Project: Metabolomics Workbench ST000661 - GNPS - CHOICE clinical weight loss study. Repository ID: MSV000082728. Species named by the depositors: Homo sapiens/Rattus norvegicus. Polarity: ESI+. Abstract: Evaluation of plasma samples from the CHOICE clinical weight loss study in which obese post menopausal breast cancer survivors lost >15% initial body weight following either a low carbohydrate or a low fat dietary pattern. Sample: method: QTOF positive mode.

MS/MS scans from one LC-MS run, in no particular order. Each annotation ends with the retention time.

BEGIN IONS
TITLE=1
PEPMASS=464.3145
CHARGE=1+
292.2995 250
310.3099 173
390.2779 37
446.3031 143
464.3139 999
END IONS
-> Lipid LPE O-18:2 (C23H46NO6P, [M+H]+); chains and positions are not fixed. It comes off at 2.22 min.
Peak formulas, by exact mass: 292.2995: C20H38N+; 310.3099: C20H40NO+; 390.2779: C20H41NO4P+; 446.3031: C23H45NO5P+; 464.3139: precursor

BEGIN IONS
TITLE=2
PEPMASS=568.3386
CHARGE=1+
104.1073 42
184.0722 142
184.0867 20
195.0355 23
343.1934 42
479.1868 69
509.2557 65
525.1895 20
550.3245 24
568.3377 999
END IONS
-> [M+H]+ of LPC 22:6, C30H50NO7P (rule-based lipid annotation). It comes off at 1.35 min.
Peak formulas, by exact mass: 104.1073: C5H14NO+; 184.0722: C9H12O4+•; 568.3377: precursor

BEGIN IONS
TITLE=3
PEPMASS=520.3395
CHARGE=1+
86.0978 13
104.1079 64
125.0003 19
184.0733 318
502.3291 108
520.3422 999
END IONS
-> Level 3: LPC 18:2 | C26H50NO7P | [M+H]+. It comes off at 1.38 min.
Peak formulas, by exact mass: 104.1079: C5H14NO+; 125.0003: C2H6O4P+; 184.0733: C5H15NO4P+; 502.3291: C26H49NO6P+; 520.3422: precursor

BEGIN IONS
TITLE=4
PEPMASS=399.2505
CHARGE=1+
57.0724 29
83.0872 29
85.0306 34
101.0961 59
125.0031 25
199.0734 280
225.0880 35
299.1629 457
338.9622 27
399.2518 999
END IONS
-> Tri(butoxyethyl)phosphate, C18H39O7P, [M+H]+, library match (level 2). SMILES CCCCOCCOP(=O)(OCCOCCCC)OCCOCCCC. Class: Organic acids and derivatives > Organic phosphoric acids and derivatives. It comes off at 1.25 min.
Peak formulas, by exact mass: 101.0961: C6H13O+ (*CCOCCCC); 199.0734: C6H16O5P+; 225.0880: C8H18O5P+; 299.1629: C12H28O6P+ (*OP(=O)(OCCOCCCC)OCCOCCCC); 399.2518: precursor

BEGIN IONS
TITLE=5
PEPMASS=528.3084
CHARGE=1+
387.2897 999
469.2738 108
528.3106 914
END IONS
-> Lipid: LPE 22:5 (C27H46NO7P, [M+H]+). It comes off at 1.60 min.
Peak formulas, by exact mass: 387.2897: C25H39O3+; 469.2738: C25H42O6P+; 528.3106: precursor

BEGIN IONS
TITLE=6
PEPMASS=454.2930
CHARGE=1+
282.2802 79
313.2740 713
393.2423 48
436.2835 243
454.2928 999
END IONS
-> LPE 16:0, C21H44NO7P, [M+H]+; lysophosphatidylethanolamine by its class-specific fragments. It comes off at 1.75 min.
Peak formulas, by exact mass: 282.2802: C18H36NO+; 313.2740: C19H37O3+; 393.2423: C19H38O6P+; 436.2835: C21H43NO6P+; 454.2928: precursor

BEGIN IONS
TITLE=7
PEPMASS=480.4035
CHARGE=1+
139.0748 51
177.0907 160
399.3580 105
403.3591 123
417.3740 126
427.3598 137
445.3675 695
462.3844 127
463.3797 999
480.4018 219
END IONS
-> Composition C29H54NO4+; not identified further. It comes off at 3.42 min.
Peak formulas, by exact mass: 139.0748: C8H11O2+; 177.0907: C11H13O2+; 403.3591: C27H47O2+; 417.3740: C28H49O2+; 427.3598: C29H47O2+; 445.3675: C29H49O3+; 463.3797: C29H51O4+; 480.4018: precursor

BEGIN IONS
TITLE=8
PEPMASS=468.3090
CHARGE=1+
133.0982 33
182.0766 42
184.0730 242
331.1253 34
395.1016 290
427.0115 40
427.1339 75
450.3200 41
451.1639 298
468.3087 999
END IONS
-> [M+H]+ of LPC 14:0, C22H46NO7P (rule-based lipid annotation). It comes off at 1.00 min.
Peak formulas, by exact mass: 184.0730: C5H15NO4P+; 468.3087: precursor

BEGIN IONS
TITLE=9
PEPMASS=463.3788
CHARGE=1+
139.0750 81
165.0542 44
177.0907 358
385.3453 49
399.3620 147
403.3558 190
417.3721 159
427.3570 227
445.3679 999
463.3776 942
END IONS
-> Composition C29H51O4+; not identified further. It comes off at 3.42 min.
Peak formulas, by exact mass: 139.0750: C8H11O2+; 165.0542: C9H9O3+; 177.0907: C11H13O2+; 385.3453: C27H45O+; 399.3620: C28H47O+; 403.3558: C27H47O2+; 417.3721: C28H49O2+; 427.3570: C29H47O2+; 445.3679: C29H49O3+; 463.3776: precursor

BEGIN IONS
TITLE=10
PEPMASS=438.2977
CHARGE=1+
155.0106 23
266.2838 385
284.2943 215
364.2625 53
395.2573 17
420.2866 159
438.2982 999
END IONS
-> Lipid LPE O-16:1 (C21H44NO6P, [M+H]+), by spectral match. Class: ether lysophosphatidylethanolamine. It comes off at 2.00 min.
Peak formulas, by exact mass: 155.0106: C3H8O5P+; 266.2838: C18H36N+; 284.2943: C18H38NO+; 364.2625: C18H39NO4P+; 420.2866: C21H43NO5P+; 438.2982: precursor

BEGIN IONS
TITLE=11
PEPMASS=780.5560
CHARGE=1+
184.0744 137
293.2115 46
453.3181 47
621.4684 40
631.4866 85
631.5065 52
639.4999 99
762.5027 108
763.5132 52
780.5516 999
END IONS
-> [M+H]+ of PC 36:5, C44H78NO8P (rule-based lipid annotation). It comes off at 4.28 min.
Peak formulas, by exact mass: 184.0744: C5H15NO4P+; 293.2115: C18H29O3+; 621.4684: C37H66O5P+; 631.4866: C39H68O4P+; 780.5516: precursor

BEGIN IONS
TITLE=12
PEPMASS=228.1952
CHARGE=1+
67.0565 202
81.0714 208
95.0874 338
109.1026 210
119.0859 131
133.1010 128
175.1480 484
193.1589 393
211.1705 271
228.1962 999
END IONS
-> Composition C13H26NO2+; not identified further. Likely class: Fatty Acyls. It comes off at 0.53 min.
Peak formulas, by exact mass: 119.0859: C9H11+; 133.1010: C10H13+; 175.1480: C13H19+; 193.1589: C13H21O+; 211.1705: C13H23O2+; 228.1962: precursor

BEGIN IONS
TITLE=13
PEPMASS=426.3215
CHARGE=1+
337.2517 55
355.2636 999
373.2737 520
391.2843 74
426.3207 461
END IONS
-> Putatively cholic acid (C24H40O5, [M+NH4]+): CC(CCC(=O)O)C1CCC2C3C(O)CC4CC(O)CCC4(C)C3CC(O)C12C. Class: Lipids and lipid-like molecules / Steroids and steroid derivatives. It comes off at 0.47 min.
Peak formulas, by exact mass: 337.2517: C24H33O+; 355.2636: C24H35O2+; 373.2737: C24H37O3+; 391.2843: C24H39O4+; 426.3207: precursor

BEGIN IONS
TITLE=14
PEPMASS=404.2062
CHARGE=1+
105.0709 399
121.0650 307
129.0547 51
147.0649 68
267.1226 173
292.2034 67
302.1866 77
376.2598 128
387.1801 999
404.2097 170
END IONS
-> Ion C22H30NO6+, likely [M+NH4]+ of C22H26O6; structure open. It comes off at 0.54 min.
Possible structures for C22H26O6 [M+NH4]+ (probability): Cc1ccc(C2OC3COC(c4ccc(C)cc4)OC3C(C(O)CO)O2)cc1: 0.47; Cc1cccc(C2OC3COC(c4cccc(C)c4)OC3C(C(O)CO)O2)c1: 0.06; Cc1ccccc1C1OC2COC(c3ccccc3C)OC2C(C(O)CO)O1: 0.05; Cc1ccc(C2OCC(C3OC(c4ccc(C)cc4)OC3C(O)CO)O2)cc1: 0.04; other: 0.38
Peak formulas, by exact mass: 105.0709: C8H9+; 121.0650: C8H9O+; 129.0547: C6H9O3+; 147.0649: C6H11O4+; 267.1226: C14H19O5+; 387.1801: C22H27O6+; 404.2097: precursor

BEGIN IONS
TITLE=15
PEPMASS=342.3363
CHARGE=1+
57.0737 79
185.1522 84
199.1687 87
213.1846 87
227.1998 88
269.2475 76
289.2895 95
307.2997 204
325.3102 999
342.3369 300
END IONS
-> Composition C21H44NO2+; not identified further. It comes off at 4.01 min.
Possible structures for C21H40O2 [M+NH4]+ (probability): 10-[(1R,2S)-2-octylcyclopropyl]decanoic acid, CCCCCCCCC1CC1CCCCCCCCCC(=O)O: 0.10; other: 0.90
Peak formulas, by exact mass: 199.1687: C12H23O2+; 213.1846: C13H25O2+; 227.1998: C14H27O2+; 269.2475: C17H33O2+; 289.2895: C21H37+; 307.2997: C21H39O+; 325.3102: C21H41O2+; 342.3369: precursor

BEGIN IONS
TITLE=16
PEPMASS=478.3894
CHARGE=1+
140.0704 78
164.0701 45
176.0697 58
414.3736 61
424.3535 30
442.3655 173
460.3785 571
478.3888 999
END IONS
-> Composition C29H52NO4+; not identified further. It comes off at 3.39 min.
Peak formulas, by exact mass: 140.0704: C7H10NO2+; 164.0701: C9H10NO2+; 414.3736: C28H48NO+; 460.3785: C29H50NO3+; 478.3888: precursor

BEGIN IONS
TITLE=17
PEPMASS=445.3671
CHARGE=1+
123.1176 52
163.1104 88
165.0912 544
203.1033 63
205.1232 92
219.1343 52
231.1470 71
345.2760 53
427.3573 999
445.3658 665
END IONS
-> Composition C29H49O3+; not identified further. Likely class: Prenol lipids. It comes off at 2.62 min.
Possible structures for C29H48O3 [M+H]+ (probability): Cc1c(C)c2c(c(C)c1O)CCC(C)(CCCC(C)CCCC(C)CCCC(C)C=O)O2 (in silico): 0.09; CC(C)=CCCC(C)CCCC(C)CCCC(C)(O)CCC1=C(C)C(=O)C(C)=C(C)C1=O: 0.03; other: 0.88
Peak formulas, by exact mass: 123.1176: C9H15+; 165.0912: C10H13O2+; 205.1232: C13H17O2+; 427.3573: C29H47O2+; 445.3658: precursor

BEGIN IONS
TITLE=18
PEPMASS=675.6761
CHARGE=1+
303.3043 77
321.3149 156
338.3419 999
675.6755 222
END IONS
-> Composition C44H87N2O2+; not identified further. Likely class: Fatty Acyls. It comes off at 4.49 min.
Peak formulas, by exact mass: 303.3043: C22H39+; 321.3149: C22H41O+; 338.3419: C22H44NO+; 675.6755: precursor

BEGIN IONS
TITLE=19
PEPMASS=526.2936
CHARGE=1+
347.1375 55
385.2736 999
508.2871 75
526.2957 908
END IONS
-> Lipid: LPE 22:6 (C27H44NO7P, [M+H]+). It comes off at 1.26 min.
Peak formulas, by exact mass: 385.2736: C25H37O3+; 526.2957: precursor

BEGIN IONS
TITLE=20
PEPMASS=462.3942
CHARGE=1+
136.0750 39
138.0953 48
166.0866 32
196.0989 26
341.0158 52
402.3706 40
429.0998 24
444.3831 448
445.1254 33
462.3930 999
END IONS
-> Composition C29H52NO3+; not identified further. It comes off at 3.13 min.
Peak formulas, by exact mass: 136.0750: C8H10NO+; 166.0866: C9H12NO2+; 444.3831: C29H50NO2+; 462.3930: precursor

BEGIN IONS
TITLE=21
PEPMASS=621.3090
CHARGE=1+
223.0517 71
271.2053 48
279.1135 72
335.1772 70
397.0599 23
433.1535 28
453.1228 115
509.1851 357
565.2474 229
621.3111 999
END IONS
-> Ion C33H51O7P2+, likely [M+H]+ of C33H50O7P2; structure open. Likely class: Benzene and substituted derivatives. It comes off at 4.85 min.
Possible structures for C33H50O7P2 [M+H]+ (probability): CC(C)(C)c1ccc(OP2OCC3(CO2)COP(=O)(Oc2ccc(C(C)(C)C)cc2C(C)(C)C)OC3)c(C(C)(C)C)c1: 0.30; CC(C)(C)c1ccc(OP2(=O)OCC3(CO2)COP(=O)(c2ccc(C(C)(C)C)cc2C(C)(C)C)OC3)c(C(C)(C)C)c1 (in silico): 0.04; other: 0.66
Peak formulas, by exact mass: 223.0517: C11H12O3P+; 271.2053: C19H27O+; 335.1772: C19H28O3P+; 397.0599: C17H19O7P2+; 433.1535: C19H31O7P2+; 453.1228: C21H27O7P2+; 509.1851: C25H35O7P2+; 565.2474: C29H43O7P2+; 621.3111: precursor

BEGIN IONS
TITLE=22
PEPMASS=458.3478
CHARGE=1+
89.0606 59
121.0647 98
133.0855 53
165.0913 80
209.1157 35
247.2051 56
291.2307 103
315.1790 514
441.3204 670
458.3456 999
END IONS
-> Ion C25H48NO6+, likely [M+NH4]+ of C25H44O6; structure open. Likely class: Benzene and substituted derivatives. It comes off at 1.59 min.
Possible structures for C25H44O6 [M+NH4]+ (probability): CCCCCCC(C)(C)c1ccc(OCCOCCOCCOCCOCCO)cc1: 0.50; CCCCCCCCCc1ccc(OCCOCCOCCOCCOCCO)cc1: 0.06; CCC(C)CCC(CC)c1ccc(OCCOCCOCCOCCOCCO)cc1: 0.04; CCCCCC(C)(CC)c1ccc(OCCOCCOCCOCCOCCO)cc1: 0.04; other: 0.36
Peak formulas, by exact mass: 121.0647: C8H9O+; 165.0913: C10H13O2+; 247.2051: C17H27O+; 315.1790: C16H27O6+; 441.3204: C25H45O6+; 458.3456: precursor

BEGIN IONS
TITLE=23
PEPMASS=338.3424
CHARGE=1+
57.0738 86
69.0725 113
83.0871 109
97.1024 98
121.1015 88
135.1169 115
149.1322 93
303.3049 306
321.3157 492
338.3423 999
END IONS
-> Composition C22H44NO+; not identified further. Likely class: Fatty Acyls. It comes off at 4.46 min.
Peak formulas, by exact mass: 121.1015: C9H13+; 135.1169: C10H15+; 149.1322: C11H17+; 303.3049: C22H39+; 321.3157: C22H41O+; 338.3423: precursor
